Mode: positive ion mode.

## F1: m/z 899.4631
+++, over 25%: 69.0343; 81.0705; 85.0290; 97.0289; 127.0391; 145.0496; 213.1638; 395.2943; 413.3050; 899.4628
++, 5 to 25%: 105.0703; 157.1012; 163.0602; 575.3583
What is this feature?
Composition C45H71O18+; not identified further. Class: Steroids and steroid derivatives. CE 27.5.
Peak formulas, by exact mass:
- m/z 899.4628 C45H71O18+ (precursor)
- m/z 575.3583 C33H51O8+
- m/z 413.3050 C27H41O3+
- m/z 395.2943 C27H39O2+
- m/z 213.1638 C16H21+
- m/z 163.0602 C6H11O5+
- m/z 157.1012 C12H13+
- m/z 145.0496 C6H9O4+
- m/z 127.0391 C6H7O3+
- m/z 105.0703 C8H9+
- m/z 97.0289 C5H5O2+
- m/z 85.0290 C4H5O2+
- m/z 81.0705 C6H9+
- m/z 69.0343 C4H5O+

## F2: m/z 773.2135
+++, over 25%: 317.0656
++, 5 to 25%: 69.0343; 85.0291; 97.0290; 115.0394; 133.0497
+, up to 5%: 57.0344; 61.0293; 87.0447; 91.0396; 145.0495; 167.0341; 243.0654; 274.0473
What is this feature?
Composition C33H41O21+; not identified further. Class: Flavonoids. CE 27.5.
Peak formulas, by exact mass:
- m/z 317.0656 C16H13O7+
- m/z 133.0497 C5H9O4+
- m/z 115.0394 C5H7O3+
- m/z 97.0290 C5H5O2+
- m/z 87.0447 C4H7O2+
- m/z 85.0291 C4H5O2+
- m/z 69.0343 C4H5O+

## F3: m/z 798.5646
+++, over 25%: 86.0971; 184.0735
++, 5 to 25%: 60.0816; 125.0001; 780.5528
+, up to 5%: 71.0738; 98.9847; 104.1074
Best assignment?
[M+H]+ of PC 36:4;O, C44H80NO9P. CE 27.5.
Peak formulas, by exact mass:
- m/z 184.0735 C5H15NO4P+
- m/z 125.0001 C2H6O4P+
- m/z 86.0971 C5H12N+
- m/z 60.0816 C3H10N+

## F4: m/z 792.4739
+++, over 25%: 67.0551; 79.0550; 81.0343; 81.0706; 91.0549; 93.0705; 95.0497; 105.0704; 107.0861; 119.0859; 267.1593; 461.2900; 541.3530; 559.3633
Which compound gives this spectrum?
Likely formula C39H66O15 ([M+NH4]+, ion C39H70NO15+). CE 27.5.
Peak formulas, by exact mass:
- m/z 267.1593 C15H23O4+
- m/z 119.0859 C9H11+
- m/z 107.0861 C8H11+
- m/z 105.0704 C8H9+
- m/z 95.0497 C6H7O+
- m/z 93.0705 C7H9+
- m/z 91.0549 C7H7+
- m/z 81.0706 C6H9+
- m/z 81.0343 C5H5O+
- m/z 79.0550 C6H7+
- m/z 67.0551 C5H7+

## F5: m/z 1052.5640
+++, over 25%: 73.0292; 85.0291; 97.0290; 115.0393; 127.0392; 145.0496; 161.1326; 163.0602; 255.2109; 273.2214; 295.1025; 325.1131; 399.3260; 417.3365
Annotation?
Likely formula C50H82O22 ([M+NH4]+, ion C50H86NO22+). Class: Steroids and steroid derivatives. CE 27.5.
Peak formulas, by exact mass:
- m/z 417.3365 C27H45O3+
- m/z 399.3260 C27H43O2+
- m/z 325.1131 C12H21O10+
- m/z 295.1025 C11H19O9+
- m/z 273.2214 C19H29O+
- m/z 255.2109 C19H27+
- m/z 163.0602 C6H11O5+
- m/z 161.1326 C12H17+
- m/z 145.0496 C6H9O4+
- m/z 127.0392 C6H7O3+
- m/z 115.0393 C5H7O3+
- m/z 97.0290 C5H5O2+
- m/z 85.0291 C4H5O2+
- m/z 73.0292 C3H5O2+

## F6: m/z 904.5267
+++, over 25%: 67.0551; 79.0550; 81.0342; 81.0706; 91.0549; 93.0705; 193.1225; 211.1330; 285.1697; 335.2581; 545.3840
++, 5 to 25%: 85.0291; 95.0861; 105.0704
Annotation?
Likely formula C45H74O17 ([M+NH4]+, ion C45H78NO17+). CE 27.5.
Peak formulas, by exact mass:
- m/z 545.3840 C33H53O6+
- m/z 335.2581 C21H35O3+
- m/z 285.1697 C15H25O5+
- m/z 211.1330 C12H19O3+
- m/z 193.1225 C12H17O2+
- m/z 105.0704 C8H9+
- m/z 95.0861 C7H11+
- m/z 93.0705 C7H9+
- m/z 91.0549 C7H7+
- m/z 85.0291 C4H5O2+
- m/z 81.0706 C6H9+
- m/z 81.0342 C5H5O+
- m/z 79.0550 C6H7+
- m/z 67.0551 C5H7+

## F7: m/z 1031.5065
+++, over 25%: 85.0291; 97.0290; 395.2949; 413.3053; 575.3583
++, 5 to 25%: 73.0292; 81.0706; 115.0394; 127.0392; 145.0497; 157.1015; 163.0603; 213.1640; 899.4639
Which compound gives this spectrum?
Composition C50H79O22+; not identified further. Class: Steroids and steroid derivatives. CE 27.5.
Peak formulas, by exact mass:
- m/z 899.4639 C45H71O18+ (C5H8O4 lost)
- m/z 575.3583 C33H51O8+
- m/z 413.3053 C27H41O3+
- m/z 395.2949 C27H39O2+
- m/z 213.1640 C16H21+
- m/z 163.0603 C6H11O5+
- m/z 157.1015 C12H13+
- m/z 145.0497 C6H9O4+
- m/z 127.0392 C6H7O3+
- m/z 115.0394 C5H7O3+
- m/z 97.0290 C5H5O2+
- m/z 85.0291 C4H5O2+
- m/z 81.0706 C6H9+
- m/z 73.0292 C3H5O2+

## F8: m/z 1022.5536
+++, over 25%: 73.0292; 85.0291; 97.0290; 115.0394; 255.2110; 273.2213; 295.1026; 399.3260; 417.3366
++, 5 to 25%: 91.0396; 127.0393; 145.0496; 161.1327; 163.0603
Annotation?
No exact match. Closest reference: a known compound, CC1CCC2(OC1)OC1CC3C4CCC5CC(OC6OC(CO)C(OC7OC(COC8OCC(O)C(O)C8O)C(OC8OC(CO)C(O)C(O)C8O)C(O)C7O)C(O)C6O)CCC5(C)C4CCC3(C)C1C2C ([M+NH4]+ 1052.5636), shifted by -30.0106 (-CH2O). Ion C49H84NO21+, neutral C49H80O21. The link is tentative. CE 27.5.
Peak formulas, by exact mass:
- m/z 417.3366 C27H45O3+
- m/z 399.3260 C27H43O2+
- m/z 295.1026 C11H19O9+
- m/z 273.2213 C19H29O+
- m/z 255.2110 C19H27+
- m/z 163.0603 C6H11O5+
- m/z 161.1327 C12H17+
- m/z 145.0496 C6H9O4+
- m/z 127.0393 C6H7O3+
- m/z 115.0394 C5H7O3+
- m/z 97.0290 C5H5O2+
- m/z 85.0291 C4H5O2+
- m/z 73.0292 C3H5O2+

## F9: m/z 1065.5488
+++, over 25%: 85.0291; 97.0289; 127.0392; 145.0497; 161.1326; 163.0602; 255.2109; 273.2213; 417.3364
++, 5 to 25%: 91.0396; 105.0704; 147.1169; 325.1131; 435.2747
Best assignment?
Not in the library, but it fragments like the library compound (CC1CCC2(OC1)OC1CC3C4CCC5CC(OC6OC(CO)C(OC7OC(COC8OCC(O)C(O)C8O)C(OC8OC(CO)C(O)C(O)C8O)C(O)C7O)C(O)C6O)CCC5(C)C4CCC3(C)C1C2C) offset by +30.0106 = +CH2O. Formula C51H84O23, [M+H]+. Treat the relationship as a lead only. CE 27.5.
Peak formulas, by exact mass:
- m/z 417.3364 C27H45O3+
- m/z 325.1131 C12H21O10+
- m/z 273.2213 C19H29O+
- m/z 255.2109 C19H27+
- m/z 163.0602 C6H11O5+
- m/z 161.1326 C12H17+
- m/z 147.1169 C11H15+
- m/z 145.0497 C6H9O4+
- m/z 127.0392 C6H7O3+
- m/z 105.0704 C8H9+
- m/z 97.0289 C5H5O2+
- m/z 85.0291 C4H5O2+

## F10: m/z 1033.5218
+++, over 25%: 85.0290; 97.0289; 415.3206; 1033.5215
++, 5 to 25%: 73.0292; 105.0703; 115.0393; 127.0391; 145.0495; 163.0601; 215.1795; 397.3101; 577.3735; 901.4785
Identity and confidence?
Composition C50H81O22+; not identified further. Class: Steroids and steroid derivatives. CE 27.5.
Peak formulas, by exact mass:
- m/z 1033.5215 C50H81O22+ (precursor)
- m/z 577.3735 C33H53O8+
- m/z 415.3206 C27H43O3+
- m/z 397.3101 C27H41O2+
- m/z 215.1795 C16H23+
- m/z 163.0601 C6H11O5+
- m/z 145.0495 C6H9O4+
- m/z 127.0391 C6H7O3+
- m/z 115.0393 C5H7O3+
- m/z 105.0703 C8H9+
- m/z 97.0289 C5H5O2+
- m/z 85.0290 C4H5O2+
- m/z 73.0292 C3H5O2+

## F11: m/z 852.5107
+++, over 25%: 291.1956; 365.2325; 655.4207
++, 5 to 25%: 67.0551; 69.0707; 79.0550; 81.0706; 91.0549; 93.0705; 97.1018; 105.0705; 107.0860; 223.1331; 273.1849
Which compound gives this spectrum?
Likely formula C45H70O14 ([M+NH4]+, ion C45H74NO14+). CE 27.5.
Peak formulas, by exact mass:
- m/z 655.4207 C39H59O8+ (C6H15NO6 lost)
- m/z 365.2325 C21H33O5+
- m/z 291.1956 C18H27O3+
- m/z 273.1849 C18H25O2+
- m/z 223.1331 C13H19O3+
- m/z 107.0860 C8H11+
- m/z 105.0705 C8H9+
- m/z 97.1018 C7H13+
- m/z 93.0705 C7H9+
- m/z 91.0549 C7H7+
- m/z 81.0706 C6H9+
- m/z 79.0550 C6H7+
- m/z 69.0707 C5H9+
- m/z 67.0551 C5H7+

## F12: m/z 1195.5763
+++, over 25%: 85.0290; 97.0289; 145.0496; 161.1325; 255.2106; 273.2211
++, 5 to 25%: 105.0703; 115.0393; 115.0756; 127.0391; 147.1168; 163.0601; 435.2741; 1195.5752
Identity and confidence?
Composition C56H91O27+; not identified further. Class: Steroids and steroid derivatives. CE 27.5.
Peak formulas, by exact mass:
- m/z 1195.5752 C56H91O27+ (precursor)
- m/z 435.2741 C25H39O6+
- m/z 273.2211 C19H29O+
- m/z 255.2106 C19H27+
- m/z 163.0601 C6H11O5+
- m/z 161.1325 C12H17+
- m/z 147.1168 C11H15+
- m/z 145.0496 C6H9O4+
- m/z 127.0391 C6H7O3+
- m/z 115.0756 C6H11O2+
- m/z 115.0393 C5H7O3+
- m/z 105.0703 C8H9+
- m/z 97.0289 C5H5O2+
- m/z 85.0290 C4H5O2+

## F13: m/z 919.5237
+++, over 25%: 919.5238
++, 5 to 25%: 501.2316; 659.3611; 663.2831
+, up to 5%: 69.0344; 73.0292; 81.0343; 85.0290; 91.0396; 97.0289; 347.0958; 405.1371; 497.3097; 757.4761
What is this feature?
Likely formula C44H80O18 ([M+Na]+, ion C44H80NaO18+). Class: Saccharolipids. CE 27.5.
Peak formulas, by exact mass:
- m/z 919.5238 C44H80NaO18+ (precursor)
- m/z 757.4761 C40H69O13+ (C4H11NaO5 lost)
- m/z 663.2831 C28H48NaO16+
- m/z 659.3611 C31H56NaO13+
- m/z 501.2316 C22H38NaO11+
- m/z 497.3097 C25H46NaO8+
- m/z 405.1371 C15H26NaO11+
- m/z 347.0958 C12H20NaO10+
- m/z 97.0289 C5H5O2+
- m/z 91.0396 C3H7O3+
- m/z 85.0290 C4H5O2+
- m/z 81.0343 C5H5O+
- m/z 73.0292 C3H5O2+
- m/z 69.0344 C4H5O+

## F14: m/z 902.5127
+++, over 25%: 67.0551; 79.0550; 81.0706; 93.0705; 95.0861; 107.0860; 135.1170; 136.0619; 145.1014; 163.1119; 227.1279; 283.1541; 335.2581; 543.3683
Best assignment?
Likely formula C45H72O17 ([M+NH4]+, ion C45H76NO17+). CE 27.5.
Peak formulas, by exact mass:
- m/z 543.3683 C33H51O6+
- m/z 335.2581 C21H35O3+
- m/z 283.1541 C15H23O5+
- m/z 227.1279 C12H19O4+
- m/z 163.1119 C11H15O+
- m/z 145.1014 C11H13+
- m/z 135.1170 C10H15+
- m/z 107.0860 C8H11+
- m/z 95.0861 C7H11+
- m/z 93.0705 C7H9+
- m/z 81.0706 C6H9+
- m/z 79.0550 C6H7+
- m/z 67.0551 C5H7+

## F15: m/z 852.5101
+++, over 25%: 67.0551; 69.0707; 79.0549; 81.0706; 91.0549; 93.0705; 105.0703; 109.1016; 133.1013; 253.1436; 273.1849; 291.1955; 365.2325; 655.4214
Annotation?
Likely formula C45H70O14 ([M+NH4]+, ion C45H74NO14+). CE 27.5.
Peak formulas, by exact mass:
- m/z 655.4214 C39H59O8+ (C6H15NO6 lost)
- m/z 365.2325 C21H33O5+
- m/z 291.1955 C18H27O3+
- m/z 273.1849 C18H25O2+
- m/z 253.1436 C14H21O4+
- m/z 133.1013 C10H13+
- m/z 109.1016 C8H13+
- m/z 105.0703 C8H9+
- m/z 93.0705 C7H9+
- m/z 91.0549 C7H7+
- m/z 81.0706 C6H9+
- m/z 79.0549 C6H7+
- m/z 69.0707 C5H9+
- m/z 67.0551 C5H7+

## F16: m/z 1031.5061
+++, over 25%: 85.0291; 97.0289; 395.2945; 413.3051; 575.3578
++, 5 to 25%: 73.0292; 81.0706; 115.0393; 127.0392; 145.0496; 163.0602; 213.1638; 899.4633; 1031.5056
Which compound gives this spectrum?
Composition C50H79O22+; not identified further. Class: Steroids and steroid derivatives. CE 27.5.
Peak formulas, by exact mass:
- m/z 1031.5056 C50H79O22+ (precursor)
- m/z 899.4633 C45H71O18+ (C5H8O4 lost)
- m/z 575.3578 C33H51O8+
- m/z 413.3051 C27H41O3+
- m/z 395.2945 C27H39O2+
- m/z 213.1638 C16H21+
- m/z 163.0602 C6H11O5+
- m/z 145.0496 C6H9O4+
- m/z 127.0392 C6H7O3+
- m/z 115.0393 C5H7O3+
- m/z 97.0289 C5H5O2+
- m/z 85.0291 C4H5O2+
- m/z 81.0706 C6H9+
- m/z 73.0292 C3H5O2+

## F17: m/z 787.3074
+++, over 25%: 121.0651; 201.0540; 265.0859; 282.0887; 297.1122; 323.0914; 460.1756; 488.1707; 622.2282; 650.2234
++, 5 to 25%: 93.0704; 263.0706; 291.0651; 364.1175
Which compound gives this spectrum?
Likely formula C42H46N2O13 ([M+H]+, ion C42H47N2O13+). Class: Lignan glycosides. CE 27.5.
Peak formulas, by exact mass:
- m/z 650.2234 C34H36NO12+ (C8H11NO lost)
- m/z 622.2282 C33H36NO11+ (C9H11NO2 lost)
- m/z 488.1707 C28H26NO7+
- m/z 460.1756 C27H26NO6+
- m/z 364.1175 C18H20O8+•
- m/z 323.0914 C19H15O5+
- m/z 297.1122 C18H17O4+
- m/z 291.0651 C18H11O4+
- m/z 282.0887 C17H14O4+•
- m/z 265.0859 C17H13O3+
- m/z 263.0706 C17H11O3+
- m/z 121.0651 C8H9O+
- m/z 93.0704 C7H9+

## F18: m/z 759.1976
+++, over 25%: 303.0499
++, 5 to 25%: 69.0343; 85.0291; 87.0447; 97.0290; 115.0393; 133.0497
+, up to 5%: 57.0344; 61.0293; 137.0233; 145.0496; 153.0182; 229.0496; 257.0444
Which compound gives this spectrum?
Composition C32H39O21+; not identified further. Class: Flavonoids. CE 27.5.
Peak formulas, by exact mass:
- m/z 303.0499 C15H11O7+
- m/z 133.0497 C5H9O4+
- m/z 115.0393 C5H7O3+
- m/z 97.0290 C5H5O2+
- m/z 87.0447 C4H7O2+
- m/z 85.0291 C4H5O2+
- m/z 69.0343 C4H5O+

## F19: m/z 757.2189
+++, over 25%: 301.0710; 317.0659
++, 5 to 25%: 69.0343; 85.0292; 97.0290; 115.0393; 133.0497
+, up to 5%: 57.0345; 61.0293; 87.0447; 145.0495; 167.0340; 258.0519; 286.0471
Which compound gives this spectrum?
Formula C33H40O20, ion [M+H]+. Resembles Complanatoside b (COc1cc(O)c2c(=O)c(OC3OC(CO)C(O)C(O)C3OC3OCC(O)(CO)C3O)c(-c3ccc(OC4OC(CO)C(O)C(O)C4O)cc3)oc2c1) but not peak for peak; possibly an isomer. Compound class: Phenylpropanoids and polyketides > Flavonoids. CE 27.5.
Peak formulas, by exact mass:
- m/z 301.0710 C16H13O6+
- m/z 167.0340 C8H7O4+
- m/z 97.0290 C5H5O2+
- m/z 87.0447 C4H7O2+
- m/z 85.0292 C4H5O2+
- m/z 69.0343 C4H5O+
- m/z 57.0345 C3H5O+

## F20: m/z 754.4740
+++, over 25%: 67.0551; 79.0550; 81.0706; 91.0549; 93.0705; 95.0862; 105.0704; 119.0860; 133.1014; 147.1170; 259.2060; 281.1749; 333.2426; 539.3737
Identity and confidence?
Ion C40H68NO12+; neutral C40H64O12, RDBE 9; structure open. CE 27.5.
Peak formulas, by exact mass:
- m/z 333.2426 C21H33O3+
- m/z 281.1749 C16H25O4+
- m/z 259.2060 C18H27O+
- m/z 147.1170 C11H15+
- m/z 133.1014 C10H13+
- m/z 119.0860 C9H11+
- m/z 105.0704 C8H9+
- m/z 95.0862 C7H11+
- m/z 93.0705 C7H9+
- m/z 91.0549 C7H7+
- m/z 81.0706 C6H9+
- m/z 79.0550 C6H7+
- m/z 67.0551 C5H7+

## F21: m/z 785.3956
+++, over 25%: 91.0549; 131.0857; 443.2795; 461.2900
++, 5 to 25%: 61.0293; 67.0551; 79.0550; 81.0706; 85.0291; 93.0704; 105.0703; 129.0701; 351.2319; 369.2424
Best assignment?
Composition C39H61O16+; not identified further. CE 27.5.
Peak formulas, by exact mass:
- m/z 461.2900 C27H41O6+
- m/z 443.2795 C27H39O5+
- m/z 369.2424 C24H33O3+
- m/z 351.2319 C24H31O2+
- m/z 131.0857 C10H11+
- m/z 129.0701 C10H9+
- m/z 105.0703 C8H9+
- m/z 93.0704 C7H9+
- m/z 91.0549 C7H7+
- m/z 85.0291 C4H5O2+
- m/z 81.0706 C6H9+
- m/z 79.0550 C6H7+
- m/z 67.0551 C5H7+
- m/z 61.0293 C2H5O2+

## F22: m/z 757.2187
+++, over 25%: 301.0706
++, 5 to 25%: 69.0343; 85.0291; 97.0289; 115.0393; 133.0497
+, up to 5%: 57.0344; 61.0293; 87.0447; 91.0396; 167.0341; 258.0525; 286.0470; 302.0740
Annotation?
Composition C33H41O20+; not identified further. Class: Flavonoids. CE 27.5.
Peak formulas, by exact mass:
- m/z 301.0706 C16H13O6+
- m/z 133.0497 C5H9O4+
- m/z 115.0393 C5H7O3+
- m/z 97.0289 C5H5O2+
- m/z 87.0447 C4H7O2+
- m/z 85.0291 C4H5O2+
- m/z 69.0343 C4H5O+

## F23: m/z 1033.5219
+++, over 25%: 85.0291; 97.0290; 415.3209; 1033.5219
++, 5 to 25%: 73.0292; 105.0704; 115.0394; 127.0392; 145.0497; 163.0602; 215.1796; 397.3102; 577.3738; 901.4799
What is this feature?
Composition C50H81O22+; not identified further. Class: Steroids and steroid derivatives. CE 27.5.
Peak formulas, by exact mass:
- m/z 1033.5219 C50H81O22+ (precursor)
- m/z 901.4799 C45H73O18+ (C5H8O4 lost)
- m/z 577.3738 C33H53O8+
- m/z 415.3209 C27H43O3+
- m/z 397.3102 C27H41O2+
- m/z 215.1796 C16H23+
- m/z 163.0602 C6H11O5+
- m/z 145.0497 C6H9O4+
- m/z 127.0392 C6H7O3+
- m/z 115.0394 C5H7O3+
- m/z 105.0704 C8H9+
- m/z 97.0290 C5H5O2+
- m/z 85.0291 C4H5O2+
- m/z 73.0292 C3H5O2+

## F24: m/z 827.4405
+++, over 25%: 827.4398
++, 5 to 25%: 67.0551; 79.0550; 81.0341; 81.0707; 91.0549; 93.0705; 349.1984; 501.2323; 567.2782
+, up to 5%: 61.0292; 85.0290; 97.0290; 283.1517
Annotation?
Likely formula C40H68O16 ([M+Na]+, ion C40H68NaO16+). CE 27.5.
Peak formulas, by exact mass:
- m/z 827.4398 C40H68NaO16+ (precursor)
- m/z 567.2782 C27H44NaO11+
- m/z 501.2323 C22H38NaO11+
- m/z 349.1984 C18H30NaO5+
- m/z 283.1517 C13H24NaO5+
- m/z 97.0290 C5H5O2+
- m/z 93.0705 C7H9+
- m/z 91.0549 C7H7+
- m/z 85.0290 C4H5O2+
- m/z 81.0707 C6H9+
- m/z 81.0341 C5H5O+
- m/z 79.0550 C6H7+
- m/z 67.0551 C5H7+
- m/z 61.0292 C2H5O2+

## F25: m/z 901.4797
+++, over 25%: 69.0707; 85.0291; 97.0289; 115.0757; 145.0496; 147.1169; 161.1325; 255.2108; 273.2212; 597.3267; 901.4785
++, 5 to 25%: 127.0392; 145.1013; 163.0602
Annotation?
Composition C45H73O18+; not identified further. CE 27.5.
Peak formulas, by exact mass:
- m/z 901.4785 C45H73O18+ (precursor)
- m/z 597.3267 C31H49O11+
- m/z 273.2212 C19H29O+
- m/z 255.2108 C19H27+
- m/z 163.0602 C6H11O5+
- m/z 161.1325 C12H17+
- m/z 147.1169 C11H15+
- m/z 145.1013 C11H13+
- m/z 145.0496 C6H9O4+
- m/z 127.0392 C6H7O3+
- m/z 115.0757 C6H11O2+
- m/z 97.0289 C5H5O2+
- m/z 85.0291 C4H5O2+
- m/z 69.0707 C5H9+

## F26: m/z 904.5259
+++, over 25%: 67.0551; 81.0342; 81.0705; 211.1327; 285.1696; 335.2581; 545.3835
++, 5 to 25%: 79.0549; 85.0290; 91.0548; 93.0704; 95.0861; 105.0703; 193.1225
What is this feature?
Likely formula C45H74O17 ([M+NH4]+, ion C45H78NO17+). CE 27.5.
Peak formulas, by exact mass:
- m/z 545.3835 C33H53O6+
- m/z 335.2581 C21H35O3+
- m/z 285.1696 C15H25O5+
- m/z 211.1327 C12H19O3+
- m/z 193.1225 C12H17O2+
- m/z 105.0703 C8H9+
- m/z 95.0861 C7H11+
- m/z 93.0704 C7H9+
- m/z 91.0548 C7H7+
- m/z 85.0290 C4H5O2+
- m/z 81.0705 C6H9+
- m/z 81.0342 C5H5O+
- m/z 79.0549 C6H7+
- m/z 67.0551 C5H7+

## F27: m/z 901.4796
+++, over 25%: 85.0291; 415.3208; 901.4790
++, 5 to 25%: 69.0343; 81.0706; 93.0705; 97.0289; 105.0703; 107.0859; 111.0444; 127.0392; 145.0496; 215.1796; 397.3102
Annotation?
Composition C45H73O18+; not identified further. Class: Steroids and steroid derivatives. CE 27.5.
Peak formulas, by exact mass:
- m/z 901.4790 C45H73O18+ (precursor)
- m/z 415.3208 C27H43O3+
- m/z 397.3102 C27H41O2+
- m/z 215.1796 C16H23+
- m/z 145.0496 C6H9O4+
- m/z 127.0392 C6H7O3+
- m/z 111.0444 C6H7O2+
- m/z 107.0859 C8H11+
- m/z 105.0703 C8H9+
- m/z 97.0289 C5H5O2+
- m/z 93.0705 C7H9+
- m/z 85.0291 C4H5O2+
- m/z 81.0706 C6H9+
- m/z 69.0343 C4H5O+

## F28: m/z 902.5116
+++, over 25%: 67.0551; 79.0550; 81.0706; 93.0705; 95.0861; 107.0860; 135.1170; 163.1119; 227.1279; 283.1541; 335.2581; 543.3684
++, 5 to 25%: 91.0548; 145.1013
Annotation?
Likely formula C45H72O17 ([M+NH4]+, ion C45H76NO17+). CE 27.5.
Peak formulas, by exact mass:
- m/z 543.3684 C33H51O6+
- m/z 335.2581 C21H35O3+
- m/z 283.1541 C15H23O5+
- m/z 227.1279 C12H19O4+
- m/z 163.1119 C11H15O+
- m/z 145.1013 C11H13+
- m/z 135.1170 C10H15+
- m/z 107.0860 C8H11+
- m/z 95.0861 C7H11+
- m/z 93.0705 C7H9+
- m/z 91.0548 C7H7+
- m/z 81.0706 C6H9+
- m/z 79.0550 C6H7+
- m/z 67.0551 C5H7+

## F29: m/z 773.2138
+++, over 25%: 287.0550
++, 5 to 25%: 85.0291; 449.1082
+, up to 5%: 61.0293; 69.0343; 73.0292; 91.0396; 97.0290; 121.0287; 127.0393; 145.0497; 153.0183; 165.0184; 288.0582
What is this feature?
Composition C33H41O21+; not identified further. Class: Flavonoids. CE 27.5.
Peak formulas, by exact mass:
- m/z 449.1082 C21H21O11+
- m/z 287.0550 C15H11O6+
- m/z 85.0291 C4H5O2+
- m/z 61.0293 C2H5O2+

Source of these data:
Source given for the study: Solanum nigrum
Mass spectrometer: Q Exactive
Dataset: Reference metabolome of Solanum nigrum, several tissues, redundant spectra removed
